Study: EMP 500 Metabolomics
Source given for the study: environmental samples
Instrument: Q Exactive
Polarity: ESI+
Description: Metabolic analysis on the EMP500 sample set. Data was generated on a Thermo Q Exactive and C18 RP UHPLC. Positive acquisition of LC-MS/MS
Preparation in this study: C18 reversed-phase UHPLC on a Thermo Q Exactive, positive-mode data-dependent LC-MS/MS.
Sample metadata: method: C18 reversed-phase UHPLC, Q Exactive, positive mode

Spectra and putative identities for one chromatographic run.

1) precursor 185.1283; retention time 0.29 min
185.1284   1000 C9H17N2O2+ (precursor)
126.0913   106 C7H12NO+ (C2H5NO lost)
128.0705   91 C6H10NO2+ (C3H7N lost)
167.1178   67 C9H15N2O+ (H2O lost)
108.0807   60 C7H10N+ (C2H7NO2 lost)
82.0652   51 C5H8N+
138.0549   49
122.0599   39 C7H8NO+ (C2H9NO lost)
140.1069   38 C8H14NO+ (CH3NO lost)
156.9747   33
167.0812   32
168.1016   30 C9H14NO2+ (NH3 lost)
73.0287   28 C3H5O2+
70.0654   28 C4H8N+
166.0499   26
149.0709   25
140.0706   25 C7H10NO2+ (C2H7N lost)
140.0341   25
168.0650   24
126.0548   24 C6H8NO2+ (C3H9N lost)
85.0285   24 C4H5O2+
174.9852   22
143.1179   22 C7H15N2O+ (C2H2O lost)
139.0862   18 C7H11N2O+ (C2H6O lost)
150.0549   17
119.0185   17
131.0185   16
84.0809   15 C5H10N+
166.0980   13
97.0282   13 C5H5O2+ (C4H12N2 lost)
114.0549   12 C5H8NO2+ (C4H9N lost)
94.0651   12 C6H8N+ (C3H9NO2 lost)
84.9598   12
144.0658   11
57.0339   10 C3H5O+
167.0553   10
-> The ion is C9H17N2O2+. (p = 0.97)

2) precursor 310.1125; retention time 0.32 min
274.0916   1000 C11H16NO7+ (2 H2O lost)
121.0284   967 C7H5O2+
167.0339   712 C8H7O4+
197.0444   519 C9H9O5+
292.1023   420 C11H18NO8+ (H2O lost)
73.0286   347
130.0499   344 C5H8NO3+
89.0596   335
179.0338   297 C9H7O4+
60.0448   278 C2H6NO+
112.0392   270 C5H6NO2+
151.0391   237 C8H7O3+
232.0814   232 C9H14NO6+ (C2H6O3 lost)
196.0605   224 C9H10NO4+
172.0604   218 C7H10NO4+
214.0714   207 C9H12NO5+ (C2H8O4 lost)
154.0500   183 C7H8NO3+
103.0389   174 C4H7O3+
126.0549   164 C6H8NO2+
85.0285   162 C4H5O2+
133.0859   151
150.0550   149 C8H8NO2+
84.0445   144 C4H6NO+
136.0393   142 C7H6NO2+
226.0710   140
256.0815   136 C11H14NO6+ (3 H2O lost)
123.0442   132 C7H7O2+
166.0498   132 C8H8NO3+
97.0283   126
250.0917   122 C9H16NO7+ (C2H4O2 lost)
110.0600   113 C6H8NO+
178.0493   113 C9H8NO3+
215.0548   103 C9H11O6+ (C2H9NO3 lost)
138.0550   99 C7H8NO2+
148.0604   99
156.1016   96
-> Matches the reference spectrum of N-acetylneuraminate. Formula C11H19NO9, ion [M+H]+, structure CC(=O)NC1C(O)CC(O)(C(=O)O)OC1C(O)C(O)CO. The spectrum does not separate it from Aceneuramic acid (CC(=O)NC(C(O)CC(=O)C(=O)O)C(O)C(O)C(O)CO).

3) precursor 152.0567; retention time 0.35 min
152.0569   1000 C5H6N5O+ (precursor)
110.0349   349 C4H4N3O+ (CH2N2 lost)
128.0453   128
134.0599   95
89.0597   81
128.0189   36
135.0300   28 C5H3N4O+ (NH3 lost)
108.0809   24
111.0441   19
95.0491   19
107.0491   18
56.9652   17
100.0240   17
136.0758   16
79.0544   16
129.0203   16
136.0139   15
106.0652   14
124.0758   14
107.0605   13
135.0443   13
135.0552   13
105.0033   12
119.0179   12
125.0604   10
109.0512   10
69.0337   10
130.0170   9
101.0251   9
90.0632   9
93.0698   9
134.0965   9
55.0296   8
109.0647   8
73.0285   8
107.0855   8
-> The ion is C5H6N5O+. (p = 1.00)

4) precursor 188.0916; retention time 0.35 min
128.0705   1000 C6H10NO2+ (C2H4O2 lost)
142.0862   755 C7H12NO2+ (CH2O2 lost)
188.0915   604 C8H14NO4+ (precursor)
116.0705   382 C5H10NO2+ (C3H4O2 lost)
130.0862   343 C6H12NO2+ (C2H2O2 lost)
142.1226   280
72.0810   280 C4H10N+
84.0808   246 C5H10N+
144.1019   216 C7H14NO2+ (CO2 lost)
170.0809   156 C8H12NO3+ (H2O lost)
170.1174   153
70.0654   152 C4H8N+
112.0756   144 C6H10NO+ (C2H4O3 lost)
124.0757   134 C7H10NO+ (CH2O2 + H2O lost)
112.9997   133
142.0498   128 C6H8NO3+ (C2H6O lost)
126.0913   109 C7H12NO+ (CH2O3 lost)
114.0550   101 C5H8NO2+ (C3H6O2 lost)
82.0653   92 C5H8N+
96.0807   84 C6H10N+ (C2H4O4 lost)
81.0699   78 C6H9+
86.0964   74 C5H12N+
100.0756   71 C5H10NO+ (C3H4O3 lost)
84.0445   69 C4H6NO+
118.0860   61 C5H12NO2+ (C3H2O2 lost)
101.0596   59 C5H9O2+ (C3H5NO2 lost)
98.0599   58 C5H8NO+ (C3H6O3 lost)
152.0704   56 C8H10NO2+ (2 H2O lost)
109.0647   54 C7H9O+ (CH5NO3 lost)
98.0964   53 C6H12N+ (C2H2O4 lost)
125.0595   53 C7H9O2+ (CH5NO2 lost)
129.0738   53
153.0549   53 C8H9O3+ (H2O + NH3 lost)
83.0492   52 C5H7O+
55.0546   51 C4H7+
146.0812   49 C6H12NO3+ (C2H2O lost)
-> Likely formula C8H13NO4 ([M+H]+, ion C8H14NO4+). (p = 0.92)

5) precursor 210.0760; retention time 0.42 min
166.0863   1000 C9H12NO2+ (CO2 lost)
210.0760   534 C10H12NO4+ (precursor)
192.0653   447 C10H10NO3+ (H2O lost)
87.0441   208 C4H7O2+
148.0757   140 C9H10NO+ (CH2O3 lost)
110.0600   130 C6H8NO+
101.0597   97 C5H9O2+
192.1018   79
175.0967   68
150.0548   63 C8H8NO2+ (C2H4O2 lost)
192.1381   59
177.0547   53
121.0648   52 C8H9O+ (C2H3NO3 lost)
149.0599   51 C9H9O2+ (CH3NO2 lost)
167.0701   50 C9H11O3+ (HNCO lost)
167.0907   50
55.0547   49 C4H7+
109.0761   47
123.0440   46 C7H7O2+ (C3H5NO2 lost)
152.0709   43 C8H10NO2+ (C2H2O2 lost)
56.9652   41
164.0696   39
103.0389   38
179.0340   34
95.0491   32
120.0808   32
83.0494   29
70.0655   26
84.9599   25
193.0686   24
136.0757   24
89.0597   23
151.0392   23
59.0495   23
165.1020   22
146.0600   21
-> The ion is C10H12NO4+. (p = 0.98)

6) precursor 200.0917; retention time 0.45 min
182.0810   1000 C9H12NO3+ (H2O lost)
200.0916   806 C9H14NO4+ (precursor)
140.0705   629 C7H10NO2+ (C2H4O2 lost)
154.0863   621 C8H12NO2+ (CH2O2 lost)
136.0757   461 C8H10NO+ (CH2O2 + H2O lost)
122.0600   301 C7H8NO+ (C2H6O3 lost)
137.0599   192 C8H9O2+ (CH5NO2 lost)
173.0281   187
181.0981   185
141.0547   164 C7H9O3+ (C2H5NO lost)
163.0864   160
164.0704   151 C9H10NO2+ (2 H2O lost)
173.0119   149
95.0491   147 C6H7O+
128.9508   144
191.0225   143
86.0600   124 C4H8NO+
146.9613   120
99.0442   119 C5H7O2+
139.0756   118 C8H11O2+ (CH3NO2 lost)
182.1151   110
128.0707   109 C6H10NO2+ (C3H4O2 lost)
109.0648   106 C7H9O+ (C2H5NO3 lost)
70.0654   104 C4H8N+
112.0758   103 C6H10NO+ (C3H4O3 lost)
56.9652   99
155.0704   98 C8H11O3+ (CH3NO lost)
142.0860   94 C7H12NO2+ (C2H2O2 lost)
97.0648   86 C6H9O+
83.0493   84 C5H7O+
74.0966   82
123.0443   81 C7H7O2+ (C2H7NO2 lost)
100.0756   79 C5H10NO+
108.0812   77 C7H10N+ (C2H4O4 lost)
110.0603   77 C6H8NO+ (C3H6O3 lost)
85.0284   73 C4H5O2+
-> The ion is C9H14NO4+. (p = 1.00)

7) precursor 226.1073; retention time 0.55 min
226.1074   1000 C11H16NO4+ (precursor)
126.0549   265 C6H8NO2+
101.0597   101 C5H9O2+
208.0963   77 C11H14NO3+ (H2O lost)
55.0547   72 C4H7+
82.0653   54 C5H8N+
127.0389   38 C6H7O3+ (C5H9NO lost)
166.0861   30 C9H12NO2+ (C2H4O2 lost)
83.0492   29 C5H7O+
209.0925   17
208.1320   17
100.0757   17 C5H10NO+
70.0654   16 C4H8N+
180.0652   15 C9H10NO3+ (C2H6O lost)
181.0491   13 C9H9O4+ (C2H7N lost)
87.0441   12 C4H7O2+
138.0912   11 C8H12NO+ (C3H4O3 lost)
59.0497   11 C3H7O+
95.0492   10
182.0816   10
167.0697   10
151.0757   9
112.0760   9
97.0282   9
112.0869   9
86.0601   8
163.0390   8
136.0755   8
124.0759   8
139.0757   8
162.0910   8
210.0395   7
180.1013   7
127.0584   7
97.0647   7
190.0863   7
-> Likely formula C11H15NO4 ([M+H]+, ion C11H16NO4+). (p = 0.91).
Candidates for C11H15NO4 [M+H]+, with the chance of each: 5-(3-hydroxy-2-methyl-4-oxo-1-pyridinyl)pentanoic acid, Cc1c(O)c(=O)ccn1CCCCC(=O)O: 17% | Cc1cc(O)cc(=O)n1CCCCC(=O)O (in silico): 6% | not listed: 77%

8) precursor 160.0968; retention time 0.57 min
100.0757   1000 C5H10NO+ (C2H4O2 lost)
97.0648   768 C6H9O+ (CH5NO2 lost)
113.9637   541
141.0909   286
131.9742   243
113.0597   126 C6H9O2+ (CH5NO lost)
98.0680   104
113.0232   92
71.0494   90 C4H7O+ (C3H7NO2 lost)
72.9373   87
95.0855   72
81.0700   72 C6H9+ (CH5NO3 lost)
90.9477   68
69.0338   66 C4H5O+ (C3H9NO2 lost)
141.0546   66
97.0285   64 C5H5O2+ (C2H9NO lost)
123.0804   62
142.0947   60
142.1225   57
73.0286   50 C3H5O2+ (C4H9NO lost)
85.0285   49 C4H5O2+ (C3H9NO lost)
55.9349   45
56.9652   45
57.0339   41 C3H5O+
87.0441   41 C4H7O2+ (C3H7NO lost)
141.9587   39
55.0182   36
115.0390   36
95.0491   35
99.0441   33
56.9427   31
101.0789   31
101.0597   31
99.0078   28
67.0546   27
137.9868   27
-> Likely formula C7H13NO3 ([M+H]+, ion C7H14NO3+). (p = 0.93).
Candidates for C7H13NO3 [M+H]+, with the chance of each: C2:0 N-Acyl 5-aminovaleric acid, CC(=O)NCCCCC(=O)O: 10% | not listed: 90%

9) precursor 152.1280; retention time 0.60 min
59.0496   1000 C3H7O+ (C3H11NO2 lost)
95.0491   148
89.0597   120 C4H9O2+ (C2H9NO lost)
111.0804   107
117.0910   72 C6H13O2+ (H2O + NH3 lost)
125.0707   67
107.0492   57
93.0699   53
79.0544   50
125.0596   50
111.0440   48
109.0648   46
56.9653   45
107.0855   37
81.0700   36
111.9682   34
57.0339   28
83.0492   27
109.0762   27
97.0650   24
55.0184   23
135.1015   23
60.0528   22
124.0758   21
135.0808   19
135.0437   17
105.0699   16
134.0963   16
91.0542   16
90.0631   15
110.0599   13
92.9002   13
67.0546   13
128.9860   13
125.0958   12
95.0855   12
-> Likely formula C6H14O3 ([M+NH4]+, ion C6H18NO3+). Likely class: Organooxygen compounds. (p = 0.99)

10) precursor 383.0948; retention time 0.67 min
383.0949   1000 C15H20NaO10+ (precursor)
185.0416   247 C6H10NaO5+
221.0420   174 C9H10NaO5+
73.0286   163 C3H5O2+
89.0598   124 C4H9O2+
252.0721   69
133.0859   29 C6H13O3+
305.0859   19 C12H17O9+ (C3H3NaO lost)
166.1275   18
214.8892   16
70.0653   16
75.9938   14
-> Likely formula C15H20O10 ([M+Na]+, ion C15H20NaO10+). (p = 0.98).
Candidates for C15H20O10 [M+Na]+, with the chance of each: Benzoic acid + 1O, 2MeO, O-Hex, COc1cc(C(=O)OC2OC(CO)C(O)C(O)C2O)cc(OC)c1O: 4% | Glucosyringic acid, COc1cc(C(=O)O)cc(OC)c1OC1OC(CO)C(O)C(O)C1O: 4% | COc1cc(C(=O)OC2OC(CO)C(O)C(O)C2O)cc(O)c1OC: 3% | not listed: 89%

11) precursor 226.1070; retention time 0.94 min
226.1074   1000 C11H16NO4+ (precursor)
126.0550   548 C6H8NO2+
101.0597   235 C5H9O2+
55.0547   143 C4H7+
83.0493   93 C5H7O+
97.0285   49 C5H5O2+
203.0221   45
151.0393   44 C8H7O3+ (C3H9NO lost)
210.0394   40
99.0437   37 C5H7O2+
127.0387   35 C6H7O3+ (C5H9NO lost)
107.0852   31 C8H11+
167.0699   31 C9H11O3+ (C2H5NO lost)
112.0866   30
70.0653   30 C4H8N+
69.0337   26 C4H5O+
87.0438   26 C4H7O2+
111.0802   26 C7H11O+
95.0490   24 C6H7O+
119.0853   24 C9H11+
125.0594   24 C7H9O2+
109.0647   24 C7H9O+
121.0646   23 C8H9O+
123.0802   22 C8H11O+
85.0283   22 C4H5O2+
158.9961   22
209.0796   22
59.0495   20
209.0576   17
84.9597   13
208.0945   13
185.0121   13
149.0957   13
105.0695   13
67.0544   13
109.0284   13
-> Likely formula C11H15NO4 ([M+H]+, ion C11H16NO4+). (p = 0.82).
Candidates for C11H15NO4 [M+H]+, with the chance of each: 5-(3-hydroxy-2-methyl-4-oxo-1-pyridinyl)pentanoic acid, Cc1c(O)c(=O)ccn1CCCCC(=O)O: 17% | not listed: 83%

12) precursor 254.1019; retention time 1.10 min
87.0441   1000 C4H7O2+
154.0499   434 C7H8NO3+
101.0598   295 C5H9O2+
218.0811   234 C12H12NO3+ (2 H2O lost)
140.0341   219 C6H6NO3+
254.1022   191 C12H16NO5+ (precursor)
131.0703   187 C6H11O3+
236.0914   173 C12H14NO4+ (H2O lost)
55.0548   129 C4H7+
219.1220   109
89.0597   75 C4H9O2+
103.0390   75 C4H7O3+
83.0495   62 C5H7O+
149.0599   53 C9H9O2+
70.0655   48 C4H8N+
151.0968   45
136.0395   43 C7H6NO2+
73.0287   42 C3H5O2+
59.0497   40
131.0338   39
137.0598   21
236.1284   20
109.0647   20
95.0856   18
127.0390   18
84.9599   18
175.0967   17
109.0285   17
99.0444   17
133.0861   16
151.0390   15
184.0977   15
213.9221   15
110.0606   15
81.0336   14
132.1022   14
-> The ion is C12H16NO5+. (p = 0.99)

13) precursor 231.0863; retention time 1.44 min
167.0704   1000 C9H11O3+ (CH2O2 + H2O lost)
171.0653   570 C8H11O4+ (C2H4O2 lost)
121.0649   316 C8H9O+
213.0760   269 C10H13O5+ (H2O lost)
168.0739   243
93.0700   240 C7H9+
139.0754   234 C8H11O2+ (C2H4O4 lost)
179.1068   199
95.0855   195 C7H11+
149.0598   180 C9H9O2+ (CH6O4 lost)
195.1011   156
135.0802   156 C9H11O+ (CH4O5 lost)
125.0598   154 C7H9O2+
111.0805   144 C7H11O+
85.0649   129 C5H9O+
111.0442   127 C6H7O2+
97.0650   126 C6H9O+
185.0811   116 C9H13O4+ (CH2O2 lost)
107.0493   116 C7H7O+
199.0603   115 C9H11O5+ (CH4O lost)
109.0649   107 C7H9O+
153.0909   99 C9H13O2+ (CH2O4 lost)
81.0700   98 C6H9+
127.0752   93 C7H11O2+
181.0495   83 C9H9O4+ (CH6O2 lost)
95.0491   82 C6H7O+
79.0543   82 C6H7+
149.0967   81
139.0392   79 C7H7O3+ (C3H8O3 lost)
167.1076   77
107.0855   76 C8H11+
153.0549   72 C8H9O3+ (C2H6O3 lost)
125.0961   68 C8H13O+
177.0910   62
99.0441   60 C5H7O2+
69.0339   58 C4H5O+
-> Likely formula C10H14O6 ([M+H]+, ion C10H15O6+). (p = 0.77)

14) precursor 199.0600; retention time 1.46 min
140.0468   1000 C7H8O3+•
95.0492   304 C6H7O+
155.0704   242 C8H11O3+ (CO2 lost)
123.0441   173 C7H7O2+ (C2H4O3 lost)
135.0805   95
181.0861   91
107.0855   71
93.0699   65 C7H9+
181.0500   63 C9H9O4+ (H2O lost)
153.0911   55
139.0755   52
111.0805   52 C7H11O+ (C2O4 lost)
163.0751   50
128.9509   48
121.0649   46 C8H9O+ (CH2O4 lost)
109.1012   44
99.0442   42 C5H7O2+
74.0967   41
85.0285   39
141.0498   37
97.0649   35
199.0598   34 C9H11O5+ (precursor)
109.0648   31
67.0545   29
146.9613   27
81.0702   26
71.0494   24
95.0857   24
181.1205   24
125.0231   23
158.9616   22
125.0963   21
83.0492   20
125.0028   18
69.0339   18
127.0393   18
-> Likely formula C9H10O5 ([M+H]+, ion C9H11O5+). (p = 0.95).
Candidates for C9H10O5 [M+H]+, with the chance of each: Syringic acid, COc1cc(C(=O)O)cc(OC)c1O: 30% | 3-Hydroxy-4,5-dimethoxybenzoic acid, COc1cc(C(=O)O)cc(O)c1OC: 24% | not listed: 46%

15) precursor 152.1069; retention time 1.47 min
152.1071   1000 C9H14NO+ (precursor)
95.0492   204 C6H7O+ (C3H7N lost)
89.0598   115
125.0597   90
109.0524   62 C6H7NO+•
107.0855   60 C8H11+ (CH3NO lost)
93.0700   52 C7H9+ (C2H5NO lost)
109.0647   47 C7H9O+ (C2H5N lost)
123.0804   39 C8H11O+ (CH3N lost)
107.0492   31 C7H7O+ (C2H7N lost)
111.0441   30
79.0544   29 C6H7+ (C3H7NO lost)
110.0365   27
81.0701   25 C6H9+ (C3H5NO lost)
135.0806   25 C9H11O+ (NH3 lost)
56.9653   22
111.0805   21 C7H11O+ (C2H3N lost)
105.0698   21 C8H9+ (CH5NO lost)
91.0543   19 C7H7+ (C2H7NO lost)
67.0546   19 C5H7+ (C4H7NO lost)
129.0387   17
110.0601   17 C6H8NO+ (C3H6 lost)
95.0854   16 C7H11+ (C2H3NO lost)
90.0630   14
55.0183   13 C3H3O+ (C6H11N lost)
125.0961   11 C8H13O+ (HCN lost)
111.9682   10
124.0842   9
57.0340   9 C3H5O+ (C6H9N lost)
109.1015   9 C8H13+ (HNCO lost)
128.0200   8
70.9421   8
95.0128   8
55.0548   8
138.0440   8
81.0337   8
-> Likely formula C9H13NO ([M+H]+, ion C9H14NO+). (p = 0.91)

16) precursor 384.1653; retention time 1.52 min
331.1173   1000 C18H19O6+ (2 H2O + NH3 lost)
295.0959   520 C18H15O4+ (H11NO4 lost)
313.1063   440 C18H17O5+ (H9NO3 lost)
349.1287   318 C18H21O7+ (H2O + NH3 lost)
253.0858   212 C16H13O3+
271.0964   140 C16H15O4+
249.0909   140 C17H13O2+
267.1013   116 C17H15O3+
332.1212   91
277.0857   66
229.0860   62
285.1114   60 C17H17O4+ (CH9NO4 lost)
296.0988   57
239.0703   51 C15H11O3+
257.0808   49 C15H13O4+
314.1093   48
241.0864   48 C15H13O3+
289.1067   48 C16H17O5+ (C2H9NO3 lost)
275.0919   45 C15H15O5+
225.0914   42 C15H13O2+
211.0749   39
317.1826   38
231.0807   34
350.1314   34
251.0707   26
70.0653   25
73.0286   22
219.0805   21
114.0913   20
255.1013   19
171.1014   18
251.1057   18
235.0757   16
233.0970   11
89.0596   11
384.1664   11 C18H26NO8+ (precursor)
-> Likely formula C18H22O8 ([M+NH4]+, ion C18H26NO8+). (p = 0.97).
Candidates for C18H22O8 [M+NH4]+, with the chance of each: 3-[2,3,4-tris(2-carboxyethyl)phenyl]propanoic acid, O=C(O)CCc1ccc(CCC(=O)O)c(CCC(=O)O)c1CCC(=O)O: 7% | OCc1c(-c2c(CO)c(CO)c(CO)c(CO)c2CO)ccc(O)c1O: 4% | not listed: 89%

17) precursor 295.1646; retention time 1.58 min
295.1648   1000 C15H23N2O4+ (precursor)
195.1129   244 C10H15N2O2+
136.0758   157 C8H10NO+
101.0598   72 C5H9O2+
55.0547   53 C4H7+
70.0655   31 C4H8N+
83.0494   27 C5H7O+
133.0760   26 C8H9N2+
139.0753   25 C8H11O2+
89.0598   22
73.0288   20 C3H5O2+
112.0871   20
167.0702   17 C9H11O3+
177.1024   16 C10H13N2O+
95.0603   14 C5H7N2+
87.0442   12 C4H7O2+
259.1173   11
121.0646   11 C8H9O+
96.0443   10 C5H6NO+
196.1161   10
223.0280   10
277.1536   10
59.0496   9
209.1173   9
124.0755   9
185.0807   8
119.0490   8
81.0699   8
276.1948   8
86.0964   8
91.0542   7
84.0809   7
190.1590   7
125.0601   6
133.0855   6
-> The ion is C15H23N2O4+. (p = 1.00)

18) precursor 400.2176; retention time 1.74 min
85.0285   1000 C4H5O2+
145.0496   796 C6H9O4+
73.0287   468 C3H5O2+
127.0390   404 C6H7O3+
97.0284   375 C5H5O2+
89.0597   278 C4H9O2+
103.0389   194 C4H7O3+
133.0495   182 C5H9O4+
163.0602   169 C6H11O5+
133.0859   151 C6H13O3+
115.0390   144 C5H7O3+
69.0339   121 C4H5O+
91.0390   92 C3H7O3+
57.0339   79 C3H5O+
87.0441   72 C4H7O2+
61.0289   61 C2H5O2+
99.0442   60 C5H7O2+
109.0285   60 C6H5O2+
86.0967   39
84.0810   38
147.0654   38
177.1122   36
55.0184   36
132.0657   34
146.0533   33
251.1494   32
81.0337   32
101.0600   31
70.0655   28
130.0863   19
279.1428   19
117.0546   18
309.1541   18
327.2019   18
400.2127   17
111.0438   15
-> Likely formula C16H30O10 ([M+NH4]+, ion C16H34NO10+). (p = 0.97).
Candidates for C16H30O10 [M+NH4]+, with the chance of each: CC(C)CCOC1OC(COC2OCC(O)C(O)C2O)C(O)C(O)C1O: 10% | CCCCCOC1OC(COC2OCC(O)C(O)C2O)C(O)C(O)C1O (in silico): 8% | not listed: 82%
